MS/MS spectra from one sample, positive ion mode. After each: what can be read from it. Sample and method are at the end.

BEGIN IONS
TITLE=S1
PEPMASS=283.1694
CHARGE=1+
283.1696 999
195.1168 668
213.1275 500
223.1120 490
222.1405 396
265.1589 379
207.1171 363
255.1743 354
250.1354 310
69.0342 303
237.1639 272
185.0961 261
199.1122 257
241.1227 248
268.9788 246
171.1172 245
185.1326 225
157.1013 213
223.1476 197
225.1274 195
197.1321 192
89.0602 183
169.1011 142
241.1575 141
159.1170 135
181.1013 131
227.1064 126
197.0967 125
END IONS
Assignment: Composition C19H23O2+; not identified further. Retention time: 2.0 min.
Peaks: 283.1696: C19H23O2+ precursor | 265.1589: C19H21O+ | 255.1743: C18H23O+ | 250.1354: C18H18O+• | 241.1227: C16H17O2+ | 237.1639: C18H21+ | 227.1064: C15H15O2+ | 225.1274: C16H17O+ | 223.1476: C17H19+ | 223.1120: C16H15O+ | 222.1405: C17H18+• | 213.1275: C15H17O+ | 207.1171: C16H15+ | 199.1122: C14H15O+ | 197.1321: C15H17+ | 197.0967: C14H13O+ | 195.1168: C15H15+ | 185.1326: C14H17+ | 185.0961: C13H13O+ | 181.1013: C14H13+ | 171.1172: C13H15+ | 169.1011: C13H13+ | 159.1170: C12H15+ | 157.1013: C12H13+ | 69.0342: C4H5O+

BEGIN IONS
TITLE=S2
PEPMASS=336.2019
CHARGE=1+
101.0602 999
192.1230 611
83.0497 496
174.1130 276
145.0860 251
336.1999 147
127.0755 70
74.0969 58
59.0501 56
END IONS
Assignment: Tentative composition C15H30NO7+. Retention time: 1.0 min.
Peaks: 336.1999: C15H30NO7+ precursor | 192.1230: C8H18NO4+ | 174.1130: C8H16NO3+ | 145.0860: C7H13O3+ | 127.0755: C7H11O2+ | 101.0602: C5H9O2+ | 83.0497: C5H7O+ | 74.0969: C4H12N+ | 59.0501: C3H7O+

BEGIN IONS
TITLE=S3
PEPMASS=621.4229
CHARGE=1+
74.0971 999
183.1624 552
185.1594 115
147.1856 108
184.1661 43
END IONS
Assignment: No confident match or formula. Retention time: 0.7 min.

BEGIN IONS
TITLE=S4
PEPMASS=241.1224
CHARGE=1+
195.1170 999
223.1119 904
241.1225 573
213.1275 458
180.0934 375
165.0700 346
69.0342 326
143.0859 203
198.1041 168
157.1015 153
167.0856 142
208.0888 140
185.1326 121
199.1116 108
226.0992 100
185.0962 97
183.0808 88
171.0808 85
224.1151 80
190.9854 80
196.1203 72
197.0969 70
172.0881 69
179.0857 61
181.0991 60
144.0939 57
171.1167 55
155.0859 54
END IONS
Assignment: Composition C16H17O2+; not identified further. Retention time: 2.1 min.
Peaks: 241.1225: C16H17O2+ precursor | 226.0992: C15H14O2+• | 223.1119: C16H15O+ | 213.1275: C15H17O+ | 208.0888: C15H12O+• | 199.1116: C14H15O+ | 198.1041: C14H14O+• | 197.0969: C14H13O+ | 195.1170: C15H15+ | 185.1326: C14H17+ | 185.0962: C13H13O+ | 183.0808: C13H11O+ | 180.0934: C14H12+• | 179.0857: C14H11+ | 171.1167: C13H15+ | 171.0808: C12H11O+ | 167.0856: C13H11+ | 165.0700: C13H9+ | 157.1015: C12H13+ | 155.0859: C12H11+ | 143.0859: C11H11+ | 69.0342: C4H5O+

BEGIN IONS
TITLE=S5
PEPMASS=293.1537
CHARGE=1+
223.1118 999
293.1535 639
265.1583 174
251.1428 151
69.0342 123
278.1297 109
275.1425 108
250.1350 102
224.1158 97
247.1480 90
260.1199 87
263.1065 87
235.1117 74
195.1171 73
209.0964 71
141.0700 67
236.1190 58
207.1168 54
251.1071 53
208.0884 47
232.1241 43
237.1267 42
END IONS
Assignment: Composition C20H21O2+; not identified further. Retention time: 2.1 min.
Peaks: 293.1535: C20H21O2+ precursor | 278.1297: C19H18O2+• | 265.1583: C19H21O+ | 263.1065: C18H15O2+ | 251.1428: C18H19O+ | 251.1071: C17H15O2+ | 250.1350: C18H18O+• | 247.1480: C19H19+ | 235.1117: C17H15O+ | 223.1118: C16H15O+ | 209.0964: C15H13O+ | 207.1168: C16H15+ | 195.1171: C15H15+ | 141.0700: C11H9+ | 69.0342: C4H5O+

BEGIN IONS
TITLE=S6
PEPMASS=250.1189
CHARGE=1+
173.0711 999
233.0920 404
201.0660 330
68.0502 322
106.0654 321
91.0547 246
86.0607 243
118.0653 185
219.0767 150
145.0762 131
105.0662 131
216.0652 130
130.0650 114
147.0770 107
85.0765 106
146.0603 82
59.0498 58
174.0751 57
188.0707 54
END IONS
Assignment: Tentative composition C12H16N3O3+. Retention time: 0.9 min.
Peaks: 233.0920: C12H13N2O3+ | 219.0767: C11H11N2O3+ | 201.0660: C11H9N2O2+ | 188.0707: C11H10NO2+ | 173.0711: C10H9N2O+ | 147.0770: C5H11N2O3+ | 146.0603: C9H8NO+ | 145.0762: C9H9N2+ | 130.0650: C9H8N+ | 118.0653: C8H8N+ | 106.0654: C7H8N+ | 105.0662: C3H9N2O2+ | 91.0547: C7H7+ | 86.0607: C4H8NO+ | 85.0765: C4H9N2+ | 68.0502: C4H6N+ | 59.0498: C3H7O+

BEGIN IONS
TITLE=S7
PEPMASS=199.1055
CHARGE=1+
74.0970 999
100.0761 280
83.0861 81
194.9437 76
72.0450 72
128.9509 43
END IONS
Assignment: Composition C7H16N2NaO3+; not identified further. Class: Carboxylic acids and derivatives. Another ion of the same compound would help confirm this. Retention time: 0.6 min.
Peaks: 100.0761: C5H10NO+ | 83.0861: C6H11+ | 74.0970: C4H12N+ | 72.0450: C3H6NO+

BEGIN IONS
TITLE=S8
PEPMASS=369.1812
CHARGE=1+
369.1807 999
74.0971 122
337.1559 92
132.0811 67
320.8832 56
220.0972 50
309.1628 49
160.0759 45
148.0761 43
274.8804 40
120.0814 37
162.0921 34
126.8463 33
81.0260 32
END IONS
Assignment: Composition C21H25N2O4+; not identified further. Retention time: 1.8 min.
Peaks: 369.1807: C21H25N2O4+ precursor | 337.1559: C20H21N2O3+ | 220.0972: C12H14NO3+ | 162.0921: C10H12NO+ | 160.0759: C10H10NO+ | 148.0761: C9H10NO+ | 132.0811: C9H10N+ | 120.0814: C8H10N+ | 74.0971: C4H12N+

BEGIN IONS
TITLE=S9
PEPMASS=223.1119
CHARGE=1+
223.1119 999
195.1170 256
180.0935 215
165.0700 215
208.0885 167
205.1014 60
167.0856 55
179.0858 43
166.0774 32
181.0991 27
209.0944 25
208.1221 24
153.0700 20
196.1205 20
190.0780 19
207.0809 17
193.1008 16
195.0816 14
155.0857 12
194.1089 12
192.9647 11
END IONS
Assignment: Composition C16H15O+; not identified further. Retention time: 2.1 min.
Peaks: 223.1119: C16H15O+ precursor | 208.0885: C15H12O+• | 207.0809: C15H11O+ | 205.1014: C16H13+ | 195.1170: C15H15+ | 195.0816: C14H11O+ | 193.1008: C15H13+ | 180.0935: C14H12+• | 179.0858: C14H11+ | 167.0856: C13H11+ | 166.0774: C13H10+• | 165.0700: C13H9+ | 155.0857: C12H11+ | 153.0700: C12H9+

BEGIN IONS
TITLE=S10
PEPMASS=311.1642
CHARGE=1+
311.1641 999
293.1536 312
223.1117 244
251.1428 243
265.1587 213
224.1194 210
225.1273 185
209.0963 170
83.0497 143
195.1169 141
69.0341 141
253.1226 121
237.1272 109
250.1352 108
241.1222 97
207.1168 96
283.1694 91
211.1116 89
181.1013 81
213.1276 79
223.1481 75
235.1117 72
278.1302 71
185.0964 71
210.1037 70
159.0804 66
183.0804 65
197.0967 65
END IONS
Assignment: Composition C20H23O3+; not identified further. Retention time: 2.0 min.
Peaks: 311.1641: C20H23O3+ precursor | 293.1536: C20H21O2+ | 283.1694: C19H23O2+ | 278.1302: C19H18O2+• | 265.1587: C19H21O+ | 253.1226: C17H17O2+ | 251.1428: C18H19O+ | 250.1352: C18H18O+• | 241.1222: C16H17O2+ | 237.1272: C17H17O+ | 235.1117: C17H15O+ | 225.1273: C16H17O+ | 224.1194: C16H16O+• | 223.1481: C17H19+ | 223.1117: C16H15O+ | 213.1276: C15H17O+ | 211.1116: C15H15O+ | 210.1037: C15H14O+• | 209.0963: C15H13O+ | 207.1168: C16H15+ | 197.0967: C14H13O+ | 195.1169: C15H15+ | 185.0964: C13H13O+ | 183.0804: C13H11O+ | 181.1013: C14H13+ | 159.0804: C11H11O+ | 83.0497: C5H7O+ | 69.0341: C4H5O+

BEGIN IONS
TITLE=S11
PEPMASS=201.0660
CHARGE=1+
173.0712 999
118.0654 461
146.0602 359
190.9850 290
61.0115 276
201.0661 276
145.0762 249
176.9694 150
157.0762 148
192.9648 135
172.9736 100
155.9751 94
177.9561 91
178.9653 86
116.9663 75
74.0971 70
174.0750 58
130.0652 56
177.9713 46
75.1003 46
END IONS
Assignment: Composition C11H9N2O2+; not identified further. Retention time: 0.9 min.
Peaks: 201.0661: C11H9N2O2+ precursor | 173.0712: C10H9N2O+ | 157.0762: C10H9N2+ | 146.0602: C9H8NO+ | 145.0762: C9H9N2+ | 130.0652: C9H8N+ | 118.0654: C8H8N+

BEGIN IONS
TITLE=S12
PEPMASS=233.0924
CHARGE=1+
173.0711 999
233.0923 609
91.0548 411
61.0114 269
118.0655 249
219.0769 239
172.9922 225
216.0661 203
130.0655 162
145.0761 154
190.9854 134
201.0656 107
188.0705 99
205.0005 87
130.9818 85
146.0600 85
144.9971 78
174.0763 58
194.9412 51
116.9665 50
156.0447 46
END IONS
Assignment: Composition C12H13N2O3+; not identified further. Class: Carboxylic acids and derivatives. Retention time: 0.9 min.
Peaks: 233.0923: C12H13N2O3+ precursor | 219.0769: C11H11N2O3+ | 216.0661: C12H10NO3+ | 201.0656: C11H9N2O2+ | 188.0705: C11H10NO2+ | 173.0711: C10H9N2O+ | 156.0447: C10H6NO+ | 146.0600: C9H8NO+ | 145.0761: C9H9N2+ | 130.0655: C9H8N+ | 118.0655: C8H8N+ | 91.0548: C7H7+

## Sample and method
Acquired on: Q Exactive HF
Preparation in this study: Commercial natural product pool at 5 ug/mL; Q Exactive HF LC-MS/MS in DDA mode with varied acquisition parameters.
Study design: A commercial natural products pool at 5 ug/mL was analysed by LC-MS/MS with data-dependent acquisition. Individual DDA parameters (AGC target, collision energy, Top N, exclusion, isolation window, resolution, microscans) were varied to find the best settings.
Run details: method: DDA, isolation window setting 2; material: commercial natural products pool; dose: 5 ug/mL
Data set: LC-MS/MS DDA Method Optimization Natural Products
Keywords: Natural compounds, Parameters, DDA
Accession: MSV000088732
